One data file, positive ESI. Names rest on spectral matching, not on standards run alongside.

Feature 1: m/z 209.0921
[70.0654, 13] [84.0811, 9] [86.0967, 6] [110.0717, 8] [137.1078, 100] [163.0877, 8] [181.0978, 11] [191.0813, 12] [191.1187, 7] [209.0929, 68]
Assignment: Likely formula C10H12N2O3 ([M+H]+, ion C10H13N2O3+). Estimated probability 0.77. Energy setting: 30.
Fragment ions: 70.0654 = C4H8N+; 84.0811 = C5H10N+; 137.1078 = C8H13N2+ loss of C2O3; 163.0877 = C9H11N2O+ loss of CH2O2; 181.0978 = C9H13N2O2+ loss of CO; 209.0929 = C10H13N2O3+ (precursor)

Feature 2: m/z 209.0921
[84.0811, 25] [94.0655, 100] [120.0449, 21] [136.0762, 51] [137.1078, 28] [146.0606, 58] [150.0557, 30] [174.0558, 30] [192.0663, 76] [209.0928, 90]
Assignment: Tentative: Kynurenine (C10H12N2O3, [M+H]+), Nc1ccccc1C(=O)CC(N)C(=O)O, or a close isomer. Energy setting: 30.
Fragment ions: 94.0655 = C6H8N+; 120.0449 = C7H6NO+ loss of C3H7NO2; 136.0762 = C8H10NO+ loss of C2H3NO2; 146.0606 = C9H8NO+ loss of CH5NO2; 150.0557 = C8H8NO2+ loss of C2H5NO; 174.0558 = C10H8NO2+ loss of H2O + NH3; 192.0663 = C10H10NO3+ loss of NH3; 209.0928 = C10H13N2O3+ (precursor)

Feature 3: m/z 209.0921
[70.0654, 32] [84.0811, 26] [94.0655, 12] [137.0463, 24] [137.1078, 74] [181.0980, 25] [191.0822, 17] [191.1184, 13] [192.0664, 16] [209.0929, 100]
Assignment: Ion formula C10H13N2O3+; adduct and structure open. Estimated probability 0.92. Energy setting: 30.
Fragment ions: 70.0654 = C4H8N+; 84.0811 = C5H10N+; 94.0655 = C6H8N+; 137.1078 = C8H13N2+ loss of C2O3; 181.0980 = C9H13N2O2+ loss of CO; 191.0822 = C10H11N2O2+ loss of H2O; 192.0664 = C10H10NO3+ loss of NH3; 209.0929 = C10H13N2O3+ (precursor)

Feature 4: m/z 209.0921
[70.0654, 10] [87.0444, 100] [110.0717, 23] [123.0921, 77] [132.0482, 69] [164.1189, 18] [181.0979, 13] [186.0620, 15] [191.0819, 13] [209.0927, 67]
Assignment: Ion formula C10H13N2O3+; adduct and structure open. Estimated probability 0.91. Energy setting: 30.
Fragment ions: 70.0654 = C4H8N+; 87.0444 = C4H7O2+; 123.0921 = C7H11N2+ loss of C3H2O3; 181.0979 = C9H13N2O2+ loss of CO; 191.0819 = C10H11N2O2+ loss of H2O; 209.0927 = C10H13N2O3+ (precursor)

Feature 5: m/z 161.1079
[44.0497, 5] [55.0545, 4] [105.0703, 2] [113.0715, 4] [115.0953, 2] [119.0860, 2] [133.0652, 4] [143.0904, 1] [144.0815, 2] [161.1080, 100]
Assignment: Ion formula C10H13N2+; adduct and structure open. Estimated probability 0.99. Energy setting: 20.
Fragment ions: 44.0497 = C2H6N+; 55.0545 = C4H7+; 105.0703 = C8H9+ loss of C2H4N2; 119.0860 = C9H11+ loss of CH2N2; 144.0815 = C10H10N+ loss of NH3; 161.1080 = C10H13N2+ (precursor)

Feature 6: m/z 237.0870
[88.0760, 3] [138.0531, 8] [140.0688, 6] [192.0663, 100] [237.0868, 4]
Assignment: No annotation. Energy setting: 30.

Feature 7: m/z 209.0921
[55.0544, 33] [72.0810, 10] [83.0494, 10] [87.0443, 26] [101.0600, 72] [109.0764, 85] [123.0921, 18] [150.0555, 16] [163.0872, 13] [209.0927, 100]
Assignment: Likely formula C10H12N2O3 ([M+H]+, ion C10H13N2O3+). Estimated probability 0.83. Energy setting: 30.
Fragment ions: 55.0544 = C4H7+; 72.0810 = C4H10N+; 83.0494 = C5H7O+; 87.0443 = C4H7O2+; 101.0600 = C5H9O2+; 109.0764 = C6H9N2+; 123.0921 = C7H11N2+ loss of C3H2O3; 150.0555 = C8H8NO2+ loss of C2H5NO; 163.0872 = C9H11N2O+ loss of CH2O2; 209.0927 = C10H13N2O3+ (precursor)

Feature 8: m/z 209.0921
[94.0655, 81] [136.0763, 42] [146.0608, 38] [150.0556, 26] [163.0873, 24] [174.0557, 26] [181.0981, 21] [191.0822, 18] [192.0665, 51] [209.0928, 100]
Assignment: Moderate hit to Kynurenine, Nc1ccccc1C(=O)CC(N)C(=O)O; C10H12N2O3 as [M+H]+. The formula is firmer than the structure. Energy setting: 30.
Fragment ions: 94.0655 = C6H8N+; 136.0763 = C8H10NO+ loss of C2H3NO2; 146.0608 = C9H8NO+ loss of CH5NO2; 150.0556 = C8H8NO2+ loss of C2H5NO; 163.0873 = C9H11N2O+ loss of CH2O2; 174.0557 = C10H8NO2+ loss of H2O + NH3; 192.0665 = C10H10NO3+ loss of NH3; 209.0928 = C10H13N2O3+ (precursor)

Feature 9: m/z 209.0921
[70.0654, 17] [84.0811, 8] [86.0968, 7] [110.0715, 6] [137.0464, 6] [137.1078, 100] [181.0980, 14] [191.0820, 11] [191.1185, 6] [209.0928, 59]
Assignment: Likely formula C10H12N2O3 ([M+H]+, ion C10H13N2O3+). Estimated probability 0.81. Energy setting: 30.
Fragment ions: 70.0654 = C4H8N+; 84.0811 = C5H10N+; 137.1078 = C8H13N2+ loss of C2O3; 181.0980 = C9H13N2O2+ loss of CO; 191.0820 = C10H11N2O2+ loss of H2O; 209.0928 = C10H13N2O3+ (precursor)

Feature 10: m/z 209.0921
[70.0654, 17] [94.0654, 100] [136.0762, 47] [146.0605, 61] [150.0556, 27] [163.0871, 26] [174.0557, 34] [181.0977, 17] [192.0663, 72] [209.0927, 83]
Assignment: Formula C10H12N2O3, ion [M+H]+. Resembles Kynurenine (Nc1ccccc1C(=O)CC(N)C(=O)O) but not peak for peak; possibly an isomer. Energy setting: 30.
Fragment ions: 94.0654 = C6H8N+; 136.0762 = C8H10NO+ loss of C2H3NO2; 146.0605 = C9H8NO+ loss of CH5NO2; 150.0556 = C8H8NO2+ loss of C2H5NO; 163.0871 = C9H11N2O+ loss of CH2O2; 174.0557 = C10H8NO2+ loss of H2O + NH3; 192.0663 = C10H10NO3+ loss of NH3; 209.0927 = C10H13N2O3+ (precursor)

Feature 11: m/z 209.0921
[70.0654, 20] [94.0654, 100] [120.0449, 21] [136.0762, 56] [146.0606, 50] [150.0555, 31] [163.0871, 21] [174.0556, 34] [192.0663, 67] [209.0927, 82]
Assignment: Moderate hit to Kynurenine, Nc1ccccc1C(=O)CC(N)C(=O)O; C10H12N2O3 as [M+H]+. The formula is firmer than the structure. Energy setting: 30.
Fragment ions: 94.0654 = C6H8N+; 120.0449 = C7H6NO+ loss of C3H7NO2; 136.0762 = C8H10NO+ loss of C2H3NO2; 146.0606 = C9H8NO+ loss of CH5NO2; 150.0555 = C8H8NO2+ loss of C2H5NO; 163.0871 = C9H11N2O+ loss of CH2O2; 174.0556 = C10H8NO2+ loss of H2O + NH3; 192.0663 = C10H10NO3+ loss of NH3; 209.0927 = C10H13N2O3+ (precursor)

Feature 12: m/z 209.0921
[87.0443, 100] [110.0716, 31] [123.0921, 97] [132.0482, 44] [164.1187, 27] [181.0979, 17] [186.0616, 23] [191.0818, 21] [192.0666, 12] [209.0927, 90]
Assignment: Ion formula C10H13N2O3+; adduct and structure open. Estimated probability 0.91. Energy setting: 30.
Fragment ions: 87.0443 = C4H7O2+; 123.0921 = C7H11N2+ loss of C3H2O3; 181.0979 = C9H13N2O2+ loss of CO; 191.0818 = C10H11N2O2+ loss of H2O; 192.0666 = C10H10NO3+ loss of NH3; 209.0927 = C10H13N2O3+ (precursor)

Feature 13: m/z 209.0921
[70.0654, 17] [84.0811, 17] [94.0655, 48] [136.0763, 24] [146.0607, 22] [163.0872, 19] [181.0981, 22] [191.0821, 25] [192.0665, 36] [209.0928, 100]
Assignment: Ion formula C10H13N2O3+; adduct and structure open. Estimated probability 1.00. Energy setting: 30.
Fragment ions: 70.0654 = C4H8N+; 84.0811 = C5H10N+; 94.0655 = C6H8N+; 136.0763 = C8H10NO+ loss of C2H3NO2; 146.0607 = C9H8NO+ loss of CH5NO2; 163.0872 = C9H11N2O+ loss of CH2O2; 181.0981 = C9H13N2O2+ loss of CO; 191.0821 = C10H11N2O2+ loss of H2O; 192.0665 = C10H10NO3+ loss of NH3; 209.0928 = C10H13N2O3+ (precursor)

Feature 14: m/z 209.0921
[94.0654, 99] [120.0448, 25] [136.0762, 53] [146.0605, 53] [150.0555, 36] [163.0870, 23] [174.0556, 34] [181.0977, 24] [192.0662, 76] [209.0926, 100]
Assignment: C10H12N2O3, [M+H]+: Kynurenine or an isomer (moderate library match). Nc1ccccc1C(=O)CC(N)C(=O)O. Energy setting: 30.
Fragment ions: 94.0654 = C6H8N+; 120.0448 = C7H6NO+ loss of C3H7NO2; 136.0762 = C8H10NO+ loss of C2H3NO2; 146.0605 = C9H8NO+ loss of CH5NO2; 150.0555 = C8H8NO2+ loss of C2H5NO; 163.0870 = C9H11N2O+ loss of CH2O2; 174.0556 = C10H8NO2+ loss of H2O + NH3; 192.0662 = C10H10NO3+ loss of NH3; 209.0926 = C10H13N2O3+ (precursor)

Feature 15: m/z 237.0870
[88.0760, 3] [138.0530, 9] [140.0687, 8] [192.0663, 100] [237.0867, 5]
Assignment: Unassigned. Energy setting: 30.

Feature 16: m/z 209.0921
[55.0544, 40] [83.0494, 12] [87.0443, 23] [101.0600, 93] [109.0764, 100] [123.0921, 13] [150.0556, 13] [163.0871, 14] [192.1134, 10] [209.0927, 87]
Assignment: Likely formula C10H12N2O3 ([M+H]+, ion C10H13N2O3+). Estimated probability 0.82. Energy setting: 30.
Fragment ions: 55.0544 = C4H7+; 83.0494 = C5H7O+; 87.0443 = C4H7O2+; 101.0600 = C5H9O2+; 109.0764 = C6H9N2+; 123.0921 = C7H11N2+ loss of C3H2O3; 150.0556 = C8H8NO2+ loss of C2H5NO; 163.0871 = C9H11N2O+ loss of CH2O2; 209.0927 = C10H13N2O3+ (precursor)

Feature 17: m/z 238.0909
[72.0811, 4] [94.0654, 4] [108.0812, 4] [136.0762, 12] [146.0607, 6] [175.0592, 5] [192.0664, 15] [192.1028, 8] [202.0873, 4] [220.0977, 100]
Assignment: Not annotated. Energy setting: 30.

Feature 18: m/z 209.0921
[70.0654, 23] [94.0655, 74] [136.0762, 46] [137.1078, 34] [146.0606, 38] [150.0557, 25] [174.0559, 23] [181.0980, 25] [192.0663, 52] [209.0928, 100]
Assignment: Formula C10H12N2O3, ion [M+H]+. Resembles Kynurenine (c1ccc(N)c(C(=O)CC(N)C(=O)O)c1) but not peak for peak; possibly an isomer. Energy setting: 30.
Fragment ions: 94.0655 = C6H8N+; 136.0762 = C8H10NO+ loss of C2H3NO2; 146.0606 = C9H8NO+ loss of CH5NO2; 150.0557 = C8H8NO2+ loss of C2H5NO; 174.0559 = C10H8NO2+ loss of H2O + NH3; 192.0663 = C10H10NO3+ loss of NH3; 209.0928 = C10H13N2O3+ (precursor)

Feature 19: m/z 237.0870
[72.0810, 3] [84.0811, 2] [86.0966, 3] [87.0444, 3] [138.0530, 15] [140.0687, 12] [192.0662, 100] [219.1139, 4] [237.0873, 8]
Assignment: No confident match or formula. Energy setting: 30.

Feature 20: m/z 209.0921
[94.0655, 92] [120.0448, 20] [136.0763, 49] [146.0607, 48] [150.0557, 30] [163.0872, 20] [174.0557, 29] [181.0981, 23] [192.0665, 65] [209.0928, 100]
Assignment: Level 3: C10H12N2O3 | [M+H]+ | Kynurenine or isomer | Nc1ccccc1C(=O)CC(N)C(=O)O. Energy setting: 30.
Fragment ions: 94.0655 = C6H8N+; 120.0448 = C7H6NO+ loss of C3H7NO2; 136.0763 = C8H10NO+ loss of C2H3NO2; 146.0607 = C9H8NO+ loss of CH5NO2; 150.0557 = C8H8NO2+ loss of C2H5NO; 163.0872 = C9H11N2O+ loss of CH2O2; 174.0557 = C10H8NO2+ loss of H2O + NH3; 192.0665 = C10H10NO3+ loss of NH3; 209.0928 = C10H13N2O3+ (precursor)

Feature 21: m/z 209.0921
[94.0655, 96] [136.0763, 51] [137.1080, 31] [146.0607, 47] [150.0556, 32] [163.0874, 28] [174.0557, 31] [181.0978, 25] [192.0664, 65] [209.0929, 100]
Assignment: Tentative: Kynurenine (C10H12N2O3, [M+H]+), Nc1ccccc1C(=O)CC(N)C(=O)O, or a close isomer. Energy setting: 30.
Fragment ions: 94.0655 = C6H8N+; 136.0763 = C8H10NO+ loss of C2H3NO2; 146.0607 = C9H8NO+ loss of CH5NO2; 150.0556 = C8H8NO2+ loss of C2H5NO; 163.0874 = C9H11N2O+ loss of CH2O2; 174.0557 = C10H8NO2+ loss of H2O + NH3; 192.0664 = C10H10NO3+ loss of NH3; 209.0929 = C10H13N2O3+ (precursor)

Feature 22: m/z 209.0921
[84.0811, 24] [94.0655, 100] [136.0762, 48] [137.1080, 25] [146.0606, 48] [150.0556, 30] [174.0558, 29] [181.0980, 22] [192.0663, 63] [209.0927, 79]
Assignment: Formula C10H12N2O3, ion [M+H]+. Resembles Kynurenine (C(=O)(CC(N)C(=O)O)c1ccccc1N) but not peak for peak; possibly an isomer. Energy setting: 30.
Fragment ions: 94.0655 = C6H8N+; 136.0762 = C8H10NO+ loss of C2H3NO2; 146.0606 = C9H8NO+ loss of CH5NO2; 150.0556 = C8H8NO2+ loss of C2H5NO; 174.0558 = C10H8NO2+ loss of H2O + NH3; 192.0663 = C10H10NO3+ loss of NH3; 209.0927 = C10H13N2O3+ (precursor)

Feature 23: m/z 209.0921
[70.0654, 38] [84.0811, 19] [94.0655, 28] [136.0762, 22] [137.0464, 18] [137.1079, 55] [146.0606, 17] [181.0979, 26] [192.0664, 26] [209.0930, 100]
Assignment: Ion formula C10H13N2O3+; adduct and structure open. Estimated probability 0.92. Energy setting: 30.
Fragment ions: 70.0654 = C4H8N+; 84.0811 = C5H10N+; 94.0655 = C6H8N+; 136.0762 = C8H10NO+ loss of C2H3NO2; 137.1079 = C8H13N2+ loss of C2O3; 146.0606 = C9H8NO+ loss of CH5NO2; 181.0979 = C9H13N2O2+ loss of CO; 192.0664 = C10H10NO3+ loss of NH3; 209.0930 = C10H13N2O3+ (precursor)

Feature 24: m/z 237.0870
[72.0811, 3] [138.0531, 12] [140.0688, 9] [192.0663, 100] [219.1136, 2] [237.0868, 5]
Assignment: No annotation. Energy setting: 30.

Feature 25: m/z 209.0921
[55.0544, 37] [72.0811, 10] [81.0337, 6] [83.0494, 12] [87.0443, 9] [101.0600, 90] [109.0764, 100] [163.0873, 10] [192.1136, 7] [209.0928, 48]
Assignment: Likely formula C10H12N2O3 ([M+H]+, ion C10H13N2O3+). Estimated probability 0.85. Energy setting: 30.
Fragment ions: 55.0544 = C4H7+; 72.0811 = C4H10N+; 81.0337 = C5H5O+; 83.0494 = C5H7O+; 87.0443 = C4H7O2+; 101.0600 = C5H9O2+; 109.0764 = C6H9N2+; 163.0873 = C9H11N2O+ loss of CH2O2; 209.0928 = C10H13N2O3+ (precursor)

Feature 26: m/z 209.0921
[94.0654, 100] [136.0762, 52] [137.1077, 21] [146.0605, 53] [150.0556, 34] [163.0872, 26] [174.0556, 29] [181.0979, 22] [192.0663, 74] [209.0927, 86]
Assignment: [M+H]+ of C10H12N2O3. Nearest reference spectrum Kynurenine, Nc1ccccc1C(=O)CC(N)C(=O)O; the fit is partial, so an isomer is as likely. Energy setting: 30.
Fragment ions: 94.0654 = C6H8N+; 136.0762 = C8H10NO+ loss of C2H3NO2; 146.0605 = C9H8NO+ loss of CH5NO2; 150.0556 = C8H8NO2+ loss of C2H5NO; 163.0872 = C9H11N2O+ loss of CH2O2; 174.0556 = C10H8NO2+ loss of H2O + NH3; 192.0663 = C10H10NO3+ loss of NH3; 209.0927 = C10H13N2O3+ (precursor)

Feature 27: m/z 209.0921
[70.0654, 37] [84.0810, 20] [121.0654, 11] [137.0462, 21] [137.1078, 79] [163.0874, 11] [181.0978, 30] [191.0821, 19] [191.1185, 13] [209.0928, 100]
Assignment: Ion formula C10H13N2O3+; adduct and structure open. Estimated probability 0.92. Energy setting: 30.
Fragment ions: 70.0654 = C4H8N+; 84.0810 = C5H10N+; 121.0654 = C8H9O+ loss of C2H4N2O2; 137.1078 = C8H13N2+ loss of C2O3; 163.0874 = C9H11N2O+ loss of CH2O2; 181.0978 = C9H13N2O2+ loss of CO; 191.0821 = C10H11N2O2+ loss of H2O; 209.0928 = C10H13N2O3+ (precursor)

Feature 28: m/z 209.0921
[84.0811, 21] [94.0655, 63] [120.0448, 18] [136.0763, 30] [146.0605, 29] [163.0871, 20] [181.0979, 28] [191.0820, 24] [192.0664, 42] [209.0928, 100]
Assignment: Ion formula C10H13N2O3+; adduct and structure open. Estimated probability 1.00. Energy setting: 30.
Fragment ions: 84.0811 = C5H10N+; 94.0655 = C6H8N+; 120.0448 = C7H6NO+ loss of C3H7NO2; 136.0763 = C8H10NO+ loss of C2H3NO2; 146.0605 = C9H8NO+ loss of CH5NO2; 163.0871 = C9H11N2O+ loss of CH2O2; 181.0979 = C9H13N2O2+ loss of CO; 191.0820 = C10H11N2O2+ loss of H2O; 192.0664 = C10H10NO3+ loss of NH3; 209.0928 = C10H13N2O3+ (precursor)

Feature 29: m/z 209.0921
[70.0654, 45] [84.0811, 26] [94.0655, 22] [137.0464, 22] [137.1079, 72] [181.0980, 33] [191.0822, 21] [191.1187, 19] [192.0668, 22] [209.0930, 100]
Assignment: Ion formula C10H13N2O3+; adduct and structure open. Estimated probability 0.92. Energy setting: 30.
Fragment ions: 70.0654 = C4H8N+; 84.0811 = C5H10N+; 94.0655 = C6H8N+; 137.1079 = C8H13N2+ loss of C2O3; 181.0980 = C9H13N2O2+ loss of CO; 191.0822 = C10H11N2O2+ loss of H2O; 192.0668 = C10H10NO3+ loss of NH3; 209.0930 = C10H13N2O3+ (precursor)

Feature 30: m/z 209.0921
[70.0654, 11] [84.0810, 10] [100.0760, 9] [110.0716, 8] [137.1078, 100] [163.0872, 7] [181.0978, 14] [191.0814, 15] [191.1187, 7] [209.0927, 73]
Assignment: Likely formula C10H12N2O3 ([M+H]+, ion C10H13N2O3+). Estimated probability 0.77. Energy setting: 30.
Fragment ions: 70.0654 = C4H8N+; 84.0810 = C5H10N+; 100.0760 = C5H10NO+; 137.1078 = C8H13N2+ loss of C2O3; 163.0872 = C9H11N2O+ loss of CH2O2; 181.0978 = C9H13N2O2+ loss of CO; 209.0927 = C10H13N2O3+ (precursor)

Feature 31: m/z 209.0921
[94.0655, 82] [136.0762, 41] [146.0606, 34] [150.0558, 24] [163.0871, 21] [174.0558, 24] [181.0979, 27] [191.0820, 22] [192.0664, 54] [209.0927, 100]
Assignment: Tentative: Kynurenine (C10H12N2O3, [M+H]+), O=C(CC(N)C(=O)O)c1ccccc1N, or a close isomer. Energy setting: 30.
Fragment ions: 94.0655 = C6H8N+; 136.0762 = C8H10NO+ loss of C2H3NO2; 146.0606 = C9H8NO+ loss of CH5NO2; 150.0558 = C8H8NO2+ loss of C2H5NO; 163.0871 = C9H11N2O+ loss of CH2O2; 174.0558 = C10H8NO2+ loss of H2O + NH3; 192.0664 = C10H10NO3+ loss of NH3; 209.0927 = C10H13N2O3+ (precursor)

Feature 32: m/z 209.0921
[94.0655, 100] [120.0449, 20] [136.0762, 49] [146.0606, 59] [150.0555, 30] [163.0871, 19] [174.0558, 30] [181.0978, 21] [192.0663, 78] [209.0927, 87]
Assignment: C10H12N2O3, [M+H]+: Kynurenine or an isomer (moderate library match). Nc1ccccc1C(=O)CC(N)C(=O)O. Energy setting: 30.
Fragment ions: 94.0655 = C6H8N+; 120.0449 = C7H6NO+ loss of C3H7NO2; 136.0762 = C8H10NO+ loss of C2H3NO2; 146.0606 = C9H8NO+ loss of CH5NO2; 150.0555 = C8H8NO2+ loss of C2H5NO; 163.0871 = C9H11N2O+ loss of CH2O2; 174.0558 = C10H8NO2+ loss of H2O + NH3; 192.0663 = C10H10NO3+ loss of NH3; 209.0927 = C10H13N2O3+ (precursor)

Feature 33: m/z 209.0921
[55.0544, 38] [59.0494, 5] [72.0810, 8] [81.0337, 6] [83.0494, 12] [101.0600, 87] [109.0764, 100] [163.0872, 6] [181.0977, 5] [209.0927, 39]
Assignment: Likely formula C10H12N2O3 ([M+H]+, ion C10H13N2O3+). Estimated probability 0.81. Energy setting: 30.
Fragment ions: 55.0544 = C4H7+; 59.0494 = C3H7O+; 72.0810 = C4H10N+; 81.0337 = C5H5O+; 83.0494 = C5H7O+; 101.0600 = C5H9O2+; 109.0764 = C6H9N2+; 163.0872 = C9H11N2O+ loss of CH2O2; 181.0977 = C9H13N2O2+ loss of CO; 209.0927 = C10H13N2O3+ (precursor)

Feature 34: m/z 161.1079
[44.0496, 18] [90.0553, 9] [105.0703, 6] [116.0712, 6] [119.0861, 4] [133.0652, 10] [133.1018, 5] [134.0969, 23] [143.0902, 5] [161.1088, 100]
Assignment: Ion formula C10H13N2+; adduct and structure open. Estimated probability 0.91. Energy setting: 20.
Fragment ions: 44.0496 = C2H6N+; 105.0703 = C8H9+ loss of C2H4N2; 119.0861 = C9H11+ loss of CH2N2; 134.0969 = C9H12N+ loss of HCN; 161.1088 = C10H13N2+ (precursor)

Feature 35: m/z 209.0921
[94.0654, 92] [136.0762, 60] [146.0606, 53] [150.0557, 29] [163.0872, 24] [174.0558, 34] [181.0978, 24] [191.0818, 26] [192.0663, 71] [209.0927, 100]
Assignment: Level 3: C10H12N2O3 | [M+H]+ | Kynurenine or isomer | Nc1ccccc1C(=O)CC(N)C(=O)O. Energy setting: 30.
Fragment ions: 94.0654 = C6H8N+; 136.0762 = C8H10NO+ loss of C2H3NO2; 146.0606 = C9H8NO+ loss of CH5NO2; 150.0557 = C8H8NO2+ loss of C2H5NO; 163.0872 = C9H11N2O+ loss of CH2O2; 174.0558 = C10H8NO2+ loss of H2O + NH3; 192.0663 = C10H10NO3+ loss of NH3; 209.0927 = C10H13N2O3+ (precursor)

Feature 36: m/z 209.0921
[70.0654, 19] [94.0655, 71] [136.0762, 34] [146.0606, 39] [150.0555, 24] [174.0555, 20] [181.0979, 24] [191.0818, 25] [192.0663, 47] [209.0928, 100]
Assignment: C10H12N2O3, [M+H]+: Kynurenine or an isomer (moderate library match). c1cccc(C(=O)CC(N)C(=O)O)c1N. Energy setting: 30.
Fragment ions: 94.0655 = C6H8N+; 136.0762 = C8H10NO+ loss of C2H3NO2; 146.0606 = C9H8NO+ loss of CH5NO2; 150.0555 = C8H8NO2+ loss of C2H5NO; 174.0555 = C10H8NO2+ loss of H2O + NH3; 192.0663 = C10H10NO3+ loss of NH3; 209.0928 = C10H13N2O3+ (precursor)

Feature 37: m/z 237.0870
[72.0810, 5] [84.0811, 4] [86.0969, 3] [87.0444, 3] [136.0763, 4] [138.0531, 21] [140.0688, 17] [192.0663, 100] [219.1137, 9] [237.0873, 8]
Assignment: Not annotated. Energy setting: 30.

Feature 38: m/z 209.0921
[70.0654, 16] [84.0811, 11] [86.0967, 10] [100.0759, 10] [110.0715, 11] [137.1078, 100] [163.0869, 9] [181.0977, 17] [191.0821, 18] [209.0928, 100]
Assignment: Best ion formula, uncertain: C10H13N2O3+. Estimated probability 0.87. Energy setting: 30.
Fragment ions: 70.0654 = C4H8N+; 84.0811 = C5H10N+; 100.0759 = C5H10NO+; 137.1078 = C8H13N2+ loss of C2O3; 163.0869 = C9H11N2O+ loss of CH2O2; 181.0977 = C9H13N2O2+ loss of CO; 191.0821 = C10H11N2O2+ loss of H2O; 209.0928 = C10H13N2O3+ (precursor)
Chance of each structure for C10H12N2O3 [M+H]+: 5-formyl-2-(2-methylpropyl)pyrimidine-4-carboxylic acid, CC(C)Cc1ncc(C=O)c(C(=O)O)n1, p=5%; Cc1cc2c(c(=O)[nH]1)NC(=O)OC2(C)C, p=4%; 2-hydroxy-3-(6-propylpyrimidin-4-yl)prop-2-enoic acid, CCCc1cc(C=C(O)C(=O)O)ncn1, p=4%; none of these, p=87%

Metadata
Acquired on: Thermo Orbitrap Exploris 480
Sample metadata: clinical group: ME/CFS patient; material: feces; extract: 50% methanol, C18 solid phase extraction; chromatography: Reversed phase; CORTECS UPLC T3 (50 x 2.1mm, 1.6um); sample source: Fecal sample; condition: MECFS
Dataset: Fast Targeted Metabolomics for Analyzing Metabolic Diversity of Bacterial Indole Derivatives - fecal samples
